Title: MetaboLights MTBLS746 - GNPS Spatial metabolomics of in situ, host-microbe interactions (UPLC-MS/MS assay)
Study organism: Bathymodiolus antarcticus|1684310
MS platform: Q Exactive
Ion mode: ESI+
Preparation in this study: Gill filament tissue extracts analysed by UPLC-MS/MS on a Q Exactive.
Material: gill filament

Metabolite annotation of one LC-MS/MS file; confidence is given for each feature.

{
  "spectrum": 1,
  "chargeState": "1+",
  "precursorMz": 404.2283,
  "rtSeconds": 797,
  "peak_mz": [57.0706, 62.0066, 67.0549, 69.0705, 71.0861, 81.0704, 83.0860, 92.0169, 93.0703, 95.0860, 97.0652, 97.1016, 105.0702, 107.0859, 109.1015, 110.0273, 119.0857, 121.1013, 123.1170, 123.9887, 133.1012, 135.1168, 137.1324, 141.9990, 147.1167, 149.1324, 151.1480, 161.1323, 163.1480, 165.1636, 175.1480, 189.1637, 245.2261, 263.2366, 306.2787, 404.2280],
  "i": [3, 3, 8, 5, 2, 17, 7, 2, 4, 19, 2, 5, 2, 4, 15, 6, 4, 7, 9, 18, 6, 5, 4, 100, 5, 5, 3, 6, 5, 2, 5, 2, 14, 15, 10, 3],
  "ann": ["", "", "", "", "", "C6H9+", "C6H11+", "", "C7H9+", "C7H11+", "C6H9O+", "C7H13+", "C8H9+", "C8H11+", "C8H13+", "", "C9H11+", "C9H13+", "C9H15+", "C2H6NOS2+", "C10H13+", "C10H15+", "C10H17+", "C2H8NO2S2+", "C11H15+", "C11H17+", "C11H19+", "C12H17+", "C12H19+", "C12H21+", "C13H19+", "C14H21+", "C18H29+", "", "", "C20H38NO3S2+ precursor"]
}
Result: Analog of FA 18:2 amide of taurine; mass difference +15.9772, +S -O. Likely C20H37NO3S2, observed as [M+H]+. The scaffold is a hypothesis.

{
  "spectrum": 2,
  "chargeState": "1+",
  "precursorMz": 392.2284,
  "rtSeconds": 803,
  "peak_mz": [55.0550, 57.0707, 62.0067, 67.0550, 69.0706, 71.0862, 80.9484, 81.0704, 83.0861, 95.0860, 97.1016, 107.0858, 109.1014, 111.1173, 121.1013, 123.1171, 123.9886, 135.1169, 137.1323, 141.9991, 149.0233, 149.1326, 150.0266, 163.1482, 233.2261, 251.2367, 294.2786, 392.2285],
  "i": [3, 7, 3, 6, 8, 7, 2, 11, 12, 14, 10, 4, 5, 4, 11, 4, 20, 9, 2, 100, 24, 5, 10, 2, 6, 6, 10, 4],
  "ann": ["", "", "", "", "", "", "", "C6H9+", "C6H11+", "C7H11+", "C7H13+", "C8H11+", "C8H13+", "C8H15+", "C9H13+", "C9H15+", "C2H6NOS2+", "C10H15+", "C10H17+", "C2H8NO2S2+", "", "C11H17+", "", "C12H19+", "", "C17H31O+", "", "C19H38NO3S2+ precursor"]
}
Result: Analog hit: FA 17:1 amide of taurine | [M+H]+ | delta +15.9772 | +S -O. So [M+H]+ of C19H37NO3S2. Treat the relationship as a lead only.

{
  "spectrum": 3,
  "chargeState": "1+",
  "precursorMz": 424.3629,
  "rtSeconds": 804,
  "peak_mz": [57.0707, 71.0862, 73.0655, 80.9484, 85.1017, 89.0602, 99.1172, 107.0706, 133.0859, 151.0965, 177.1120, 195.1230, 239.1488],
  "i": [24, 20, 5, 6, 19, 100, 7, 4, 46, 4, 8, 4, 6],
  "ann": ["C4H9+", "C5H11+", "C4H9O+", "", "C6H13+", "", "C7H15+", "", "", "", "", "C8H19O5+", "C10H23O6+"]
}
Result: Laureth-5, CCCCCCCCCCCCOCCOCCOCCOCCOCCO or a close isomer (C22H46O6, [M+NH4]+).
Ranked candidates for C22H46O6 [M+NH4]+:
  Laureth-5, CCCCCCCCCCCCOCCOCCOCCOCCOCCO 0.43
  CCCCCC(C)CCCCCOCCOCCOCCOCCOCCO 0.07
  CCCCCCCCC(C)CCOCCOCCOCCOCCOCCO 0.06
  CCCCCCC(C)CCCCOCCOCCOCCOCCOCCO 0.03
  something else 0.41

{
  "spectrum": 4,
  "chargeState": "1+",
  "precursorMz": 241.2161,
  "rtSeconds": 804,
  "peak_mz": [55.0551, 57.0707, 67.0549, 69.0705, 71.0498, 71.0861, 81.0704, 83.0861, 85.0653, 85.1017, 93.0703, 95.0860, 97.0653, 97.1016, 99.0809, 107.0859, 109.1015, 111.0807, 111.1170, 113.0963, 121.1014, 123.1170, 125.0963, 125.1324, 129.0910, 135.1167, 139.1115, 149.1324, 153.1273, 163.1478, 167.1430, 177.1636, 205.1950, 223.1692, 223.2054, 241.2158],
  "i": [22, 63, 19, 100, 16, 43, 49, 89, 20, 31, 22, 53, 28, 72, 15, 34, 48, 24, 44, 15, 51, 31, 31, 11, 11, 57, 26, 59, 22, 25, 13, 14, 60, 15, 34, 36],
  "ann": ["C4H7+", "C4H9+", "C5H7+", "C5H9+", "C4H7O+", "C5H11+", "C6H9+", "C6H11+", "C5H9O+", "C6H13+", "C7H9+", "C7H11+", "C6H9O+", "C7H13+", "C6H11O+", "C8H11+", "C8H13+", "C7H11O+", "C8H15+", "C7H13O+", "C9H13+", "C9H15+", "C8H13O+", "C9H17+", "C7H13O2+", "", "C9H15O+", "", "C10H17O+ (loss of C5H12O)", "C12H19+ (loss of C3H10O2)", "C11H19O+ (loss of C4H10O)", "", "C15H25+ (loss of 2 H2O)", "", "C15H27O+ (loss of H2O)", "C15H29O2+ precursor"]
}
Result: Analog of FA 14:1; mass difference +14.0157, +CH2. Likely C15H28O2, observed as [M+H]+. Suggests one more CH2 (methylated form or homolog).

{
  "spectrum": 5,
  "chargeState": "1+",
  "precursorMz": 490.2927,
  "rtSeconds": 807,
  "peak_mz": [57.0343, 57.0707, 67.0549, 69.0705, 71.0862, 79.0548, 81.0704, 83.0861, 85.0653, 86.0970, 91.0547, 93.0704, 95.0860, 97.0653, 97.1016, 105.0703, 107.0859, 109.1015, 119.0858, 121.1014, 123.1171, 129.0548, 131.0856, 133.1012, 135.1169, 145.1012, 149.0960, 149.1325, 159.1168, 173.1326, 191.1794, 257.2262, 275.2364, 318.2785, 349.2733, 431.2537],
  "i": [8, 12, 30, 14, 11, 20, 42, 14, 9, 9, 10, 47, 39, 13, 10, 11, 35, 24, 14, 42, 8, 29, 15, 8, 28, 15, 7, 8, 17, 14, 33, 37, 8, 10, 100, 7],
  "ann": ["C3H5O+", "C4H9+", "C5H7+", "C5H9+", "C5H11+", "C6H7+", "C6H9+", "C6H11+", "C5H9O+", "", "C7H7+", "C7H9+", "C7H11+", "C6H9O+", "C7H13+", "C8H9+", "C8H11+", "C8H13+", "C9H11+", "C9H13+", "C9H15+", "C6H9O3+", "C10H11+", "C10H13+", "C10H15+", "C11H13+", "C10H13O+", "C11H17+", "C12H15+", "C13H17+", "C14H23+", "C19H29+", "", "", "", ""]
}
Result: lysophosphatidylethanolamine; LPE 19:3; C24H44NO7P; [M+H]+.
